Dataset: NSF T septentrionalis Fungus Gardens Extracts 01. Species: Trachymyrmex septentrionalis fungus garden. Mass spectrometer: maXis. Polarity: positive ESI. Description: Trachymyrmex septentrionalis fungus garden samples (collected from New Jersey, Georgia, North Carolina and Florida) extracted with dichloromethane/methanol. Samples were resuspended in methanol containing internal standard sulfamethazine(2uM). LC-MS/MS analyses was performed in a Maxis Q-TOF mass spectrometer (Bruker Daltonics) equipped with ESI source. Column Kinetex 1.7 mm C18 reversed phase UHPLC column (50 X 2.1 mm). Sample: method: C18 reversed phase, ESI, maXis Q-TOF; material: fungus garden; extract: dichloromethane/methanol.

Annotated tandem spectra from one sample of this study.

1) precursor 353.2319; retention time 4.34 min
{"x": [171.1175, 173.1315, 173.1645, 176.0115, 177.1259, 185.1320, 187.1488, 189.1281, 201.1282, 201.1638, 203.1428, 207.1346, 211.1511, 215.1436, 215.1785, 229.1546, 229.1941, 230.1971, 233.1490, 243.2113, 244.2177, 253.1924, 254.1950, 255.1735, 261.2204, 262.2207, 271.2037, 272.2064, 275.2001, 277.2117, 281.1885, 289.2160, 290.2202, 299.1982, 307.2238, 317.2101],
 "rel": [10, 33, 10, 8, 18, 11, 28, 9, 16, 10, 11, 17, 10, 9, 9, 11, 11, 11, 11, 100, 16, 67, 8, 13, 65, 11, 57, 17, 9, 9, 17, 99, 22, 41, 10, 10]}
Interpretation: Likely formula C20H32O5 ([M+H]+, ion C20H33O5+). Estimated probability 0.96.
Peaks: m/z 317.2101 C20H29O3+ (loss of 2 H2O); m/z 289.2160 C19H29O2+ (loss of CH2O2 + H2O); m/z 281.1885 C20H25O+ (loss of H8O4); m/z 275.2001 C18H27O2+ (loss of C2H6O3); m/z 261.2204 C18H29O+ (loss of C2H4O4); m/z 255.1735 C18H23O+ (loss of C2H10O4); m/z 243.2113 C18H27+; m/z 229.1941 C17H25+; m/z 215.1785 C16H23+; m/z 203.1428 C14H19O+; m/z 201.1638 C15H21+; m/z 189.1281 C13H17O+; m/z 187.1488 C14H19+; m/z 185.1320 C14H17+; m/z 173.1315 C13H17+; m/z 171.1175 C13H15+

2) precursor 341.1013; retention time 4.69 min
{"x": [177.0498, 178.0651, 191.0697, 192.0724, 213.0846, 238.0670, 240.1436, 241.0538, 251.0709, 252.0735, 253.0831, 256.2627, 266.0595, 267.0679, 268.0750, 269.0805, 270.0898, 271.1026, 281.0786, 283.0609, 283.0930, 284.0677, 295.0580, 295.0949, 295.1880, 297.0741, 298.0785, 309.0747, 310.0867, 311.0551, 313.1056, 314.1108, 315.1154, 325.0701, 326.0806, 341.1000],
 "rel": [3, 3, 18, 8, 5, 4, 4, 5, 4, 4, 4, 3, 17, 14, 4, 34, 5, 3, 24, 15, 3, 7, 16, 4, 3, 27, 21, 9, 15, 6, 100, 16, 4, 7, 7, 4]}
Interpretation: Ion formula C19H17O6+; adduct and structure open. Likely class: Isoflavonoids. Estimated probability 1.00.
Peaks: m/z 341.1000 C19H17O6+ (precursor); m/z 325.0701 C18H13O6+ (loss of CH4); m/z 313.1056 C18H17O5+ (loss of CO); m/z 311.0551 C17H11O6+ (loss of C2H6); m/z 309.0747 C18H13O5+ (loss of CH4O); m/z 297.0741 C17H13O5+ (loss of C2H4O); m/z 283.0609 C16H11O5+ (loss of C3H6O); m/z 269.0805 C16H13O4+ (loss of C3H4O2); m/z 191.0697 C11H11O3+

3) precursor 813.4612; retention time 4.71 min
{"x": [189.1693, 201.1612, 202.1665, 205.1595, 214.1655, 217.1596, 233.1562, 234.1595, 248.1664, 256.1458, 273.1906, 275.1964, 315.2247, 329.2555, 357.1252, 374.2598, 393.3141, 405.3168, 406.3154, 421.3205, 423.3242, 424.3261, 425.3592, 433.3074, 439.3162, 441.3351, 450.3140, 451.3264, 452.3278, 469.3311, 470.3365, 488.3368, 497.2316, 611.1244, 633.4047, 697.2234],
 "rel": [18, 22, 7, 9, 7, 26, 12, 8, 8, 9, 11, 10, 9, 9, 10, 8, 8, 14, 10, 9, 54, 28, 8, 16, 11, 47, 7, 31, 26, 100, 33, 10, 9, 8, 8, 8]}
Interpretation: Ion formula C42H69O15+; adduct and structure open. Likely class: Prenol lipids. Estimated probability 0.95.
Peaks: m/z 633.4047 C29H61O14+; m/z 469.3311 C30H45O4+; m/z 452.3278 C30H44O3+•; m/z 451.3264 C23H47O8+; m/z 441.3351 C29H45O3+; m/z 423.3242 C29H43O2+; m/z 405.3168 C29H41O+; m/z 393.3141 C28H41O+; m/z 205.1595 C14H21O+

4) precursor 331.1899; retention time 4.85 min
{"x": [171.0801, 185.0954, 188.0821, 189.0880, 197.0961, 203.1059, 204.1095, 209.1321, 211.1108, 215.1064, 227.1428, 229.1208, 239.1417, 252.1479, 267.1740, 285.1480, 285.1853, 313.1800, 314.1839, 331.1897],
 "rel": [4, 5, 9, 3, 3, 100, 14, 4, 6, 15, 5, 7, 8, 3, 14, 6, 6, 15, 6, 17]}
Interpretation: Ion formula C20H27O4+; adduct and structure open. Estimated probability 1.00.
Peaks: m/z 331.1897 C20H27O4+ (precursor); m/z 313.1800 C20H25O3+ (loss of H2O); m/z 285.1853 C19H25O2+ (loss of CH2O2); m/z 285.1480 C18H21O3+ (loss of C2H6O); m/z 267.1740 C19H23O+ (loss of CH2O2 + H2O); m/z 239.1417 C17H19O+ (loss of C3H8O3); m/z 227.1428 C16H19O+; m/z 215.1064 C14H15O2+; m/z 211.1108 C15H15O+; m/z 203.1059 C13H15O2+; m/z 185.0954 C13H13O+; m/z 171.0801 C12H11O+

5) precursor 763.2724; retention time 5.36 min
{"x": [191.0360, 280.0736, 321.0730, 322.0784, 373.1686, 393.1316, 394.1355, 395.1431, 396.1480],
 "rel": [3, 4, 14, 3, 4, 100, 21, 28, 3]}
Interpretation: Ion formula C42H44NaO12+; adduct and structure open. Estimated probability 0.96.
Peaks: m/z 395.1431 C30H19O+; m/z 373.1686 C14H29O11+; m/z 321.0730 C17H14NaO5+

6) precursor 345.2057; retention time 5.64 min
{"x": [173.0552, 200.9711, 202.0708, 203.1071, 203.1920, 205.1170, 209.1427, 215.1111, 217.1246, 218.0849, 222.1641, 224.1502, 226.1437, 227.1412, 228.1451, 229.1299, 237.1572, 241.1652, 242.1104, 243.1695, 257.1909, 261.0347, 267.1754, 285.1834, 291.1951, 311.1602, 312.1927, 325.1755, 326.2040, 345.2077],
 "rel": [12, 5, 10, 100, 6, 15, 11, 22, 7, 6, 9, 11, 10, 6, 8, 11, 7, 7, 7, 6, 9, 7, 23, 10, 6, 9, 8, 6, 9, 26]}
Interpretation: Ion formula C21H29O4+; adduct and structure open. Estimated probability 0.97.
Peaks: m/z 345.2077 C21H29O4+ (precursor); m/z 291.1951 C18H27O3+ (loss of C3H2O); m/z 285.1834 C19H25O2+ (loss of C2H4O2); m/z 267.1754 C19H23O+ (loss of C2H6O3); m/z 257.1909 C18H25O+ (loss of C3H4O3); m/z 203.1071 C13H15O2+

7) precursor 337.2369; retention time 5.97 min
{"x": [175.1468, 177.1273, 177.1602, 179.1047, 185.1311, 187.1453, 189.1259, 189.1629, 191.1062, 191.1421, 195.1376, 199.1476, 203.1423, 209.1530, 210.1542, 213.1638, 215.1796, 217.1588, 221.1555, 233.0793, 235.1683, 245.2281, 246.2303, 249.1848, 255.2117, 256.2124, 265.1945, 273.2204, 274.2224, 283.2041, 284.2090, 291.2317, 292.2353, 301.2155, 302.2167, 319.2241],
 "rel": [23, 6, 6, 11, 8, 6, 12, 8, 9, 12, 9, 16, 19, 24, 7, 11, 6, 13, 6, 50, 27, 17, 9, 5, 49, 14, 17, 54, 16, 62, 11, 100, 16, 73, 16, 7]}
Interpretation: Ion formula C20H33O4+; adduct and structure open. Estimated probability 1.00.
Peaks: m/z 301.2155 C20H29O2+ (loss of 2 H2O); m/z 291.2317 C19H31O2+ (loss of CH2O2); m/z 283.2041 C20H27O+ (loss of 3 H2O); m/z 273.2204 C19H29O+ (loss of CH2O2 + H2O); m/z 265.1945 C20H25+ (loss of H8O4); m/z 255.2117 C19H27+ (loss of CH6O4); m/z 249.1848 C16H25O2+ (loss of C4H8O2); m/z 235.1683 C15H23O2+; m/z 217.1588 C15H21O+; m/z 215.1796 C16H23+; m/z 209.1530 C13H21O2+; m/z 203.1423 C14H19O+; m/z 195.1376 C12H19O2+; m/z 191.1421 C13H19O+; m/z 191.1062 C12H15O2+; m/z 189.1629 C14H21+; m/z 177.1273 C12H17O+

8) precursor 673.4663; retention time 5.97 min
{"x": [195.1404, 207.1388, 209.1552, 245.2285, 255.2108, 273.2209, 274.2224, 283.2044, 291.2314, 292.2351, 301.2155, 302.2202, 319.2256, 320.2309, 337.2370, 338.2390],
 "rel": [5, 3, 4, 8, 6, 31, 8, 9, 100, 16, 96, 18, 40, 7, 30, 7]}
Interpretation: Ion formula C40H65O8+; adduct and structure open. Estimated probability 0.99.
Peaks: m/z 337.2370 C20H33O4+; m/z 319.2256 C20H31O3+; m/z 301.2155 C20H29O2+; m/z 291.2314 C19H31O2+; m/z 283.2044 C20H27O+; m/z 273.2209 C19H29O+; m/z 255.2108 C19H27+

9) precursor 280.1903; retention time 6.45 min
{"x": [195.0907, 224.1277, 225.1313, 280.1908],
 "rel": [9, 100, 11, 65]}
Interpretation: Likely formula C16H25NO3 ([M+H]+, ion C16H26NO3+). Estimated probability 0.96.
Peaks: m/z 280.1908 C16H26NO3+ (precursor); m/z 224.1277 C12H18NO3+ (loss of C4H8)

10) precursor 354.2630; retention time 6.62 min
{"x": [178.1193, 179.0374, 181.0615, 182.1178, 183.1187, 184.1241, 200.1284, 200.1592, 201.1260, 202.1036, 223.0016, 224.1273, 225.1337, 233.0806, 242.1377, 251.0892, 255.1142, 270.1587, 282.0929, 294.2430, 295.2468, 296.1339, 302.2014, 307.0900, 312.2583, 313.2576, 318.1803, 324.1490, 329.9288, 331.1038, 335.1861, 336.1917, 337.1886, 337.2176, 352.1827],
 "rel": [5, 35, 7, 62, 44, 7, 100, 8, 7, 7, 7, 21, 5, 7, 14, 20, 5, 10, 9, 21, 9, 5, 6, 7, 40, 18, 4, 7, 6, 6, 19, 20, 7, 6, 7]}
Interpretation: Ion formula C20H36NO4+; adduct and structure open. Estimated probability 0.99.
Peaks: m/z 294.2430 C18H32NO2+ (loss of C2H4O2); m/z 242.1377 C12H20NO4+; m/z 224.1273 C12H18NO3+; m/z 200.1284 C10H18NO3+; m/z 182.1178 C10H16NO2+

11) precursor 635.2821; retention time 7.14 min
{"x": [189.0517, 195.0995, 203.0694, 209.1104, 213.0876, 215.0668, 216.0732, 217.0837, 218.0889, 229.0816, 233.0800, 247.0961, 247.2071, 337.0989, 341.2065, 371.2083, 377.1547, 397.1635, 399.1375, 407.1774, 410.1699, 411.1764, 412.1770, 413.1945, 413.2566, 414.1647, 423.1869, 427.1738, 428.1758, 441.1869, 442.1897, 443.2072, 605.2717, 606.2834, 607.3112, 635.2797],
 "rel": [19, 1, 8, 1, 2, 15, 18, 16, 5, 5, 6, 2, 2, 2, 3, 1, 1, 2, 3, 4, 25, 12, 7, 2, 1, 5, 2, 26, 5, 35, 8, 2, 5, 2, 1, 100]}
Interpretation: Likely formula C34H44O10 ([M+Na]+, ion C34H44NaO10+). Estimated probability 0.97.
Peaks: m/z 635.2797 C34H44NaO10+ (precursor); m/z 605.2717 C33H42NaO9+ (loss of CH2O); m/z 443.2072 C25H31O7+; m/z 441.1869 C23H30NaO7+; m/z 414.1647 C21H27NaO7+•; m/z 411.1764 C22H28NaO6+; m/z 410.1699 C22H27NaO6+•; m/z 247.0961 C14H15O4+; m/z 233.0800 C13H13O4+; m/z 217.0837 C11H14NaO3+; m/z 215.0668 C11H12NaO3+; m/z 213.0876 C12H14NaO2+; m/z 203.0694 C12H11O3+; m/z 189.0517 C9H10NaO3+

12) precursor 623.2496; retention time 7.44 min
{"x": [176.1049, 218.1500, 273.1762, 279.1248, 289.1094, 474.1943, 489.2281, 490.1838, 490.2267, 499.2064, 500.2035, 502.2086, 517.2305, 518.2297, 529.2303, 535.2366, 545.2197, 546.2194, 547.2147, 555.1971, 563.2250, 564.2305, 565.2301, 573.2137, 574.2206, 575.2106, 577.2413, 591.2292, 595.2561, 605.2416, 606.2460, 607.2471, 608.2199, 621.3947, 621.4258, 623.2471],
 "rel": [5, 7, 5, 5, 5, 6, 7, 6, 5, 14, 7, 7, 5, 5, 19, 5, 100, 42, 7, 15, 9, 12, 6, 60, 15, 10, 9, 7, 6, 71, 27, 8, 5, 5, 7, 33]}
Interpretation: Likely formula C35H34N4O7 ([M+H]+, ion C35H35N4O7+). Estimated probability 0.96.
Peaks: m/z 623.2471 C35H35N4O7+ (precursor); m/z 605.2416 C35H33N4O6+ (loss of H2O); m/z 595.2561 C34H35N4O6+ (loss of CO); m/z 577.2413 C34H33N4O5+ (loss of CH2O2); m/z 574.2206 C34H30N4O5+•; m/z 573.2137 C34H29N4O5+ (loss of CH6O2); m/z 565.2301 C34H33N2O6+ (loss of CH2N2O); m/z 555.1971 C31H29N3O7+•; m/z 545.2197 C33H29N4O4+ (loss of C2H6O3); m/z 529.2303 C31H33N2O6+ (loss of C4H2N2O); m/z 474.1943 C34H24N3+; m/z 279.1248 C16H15N4O+; m/z 218.1500 C9H20N3O3+
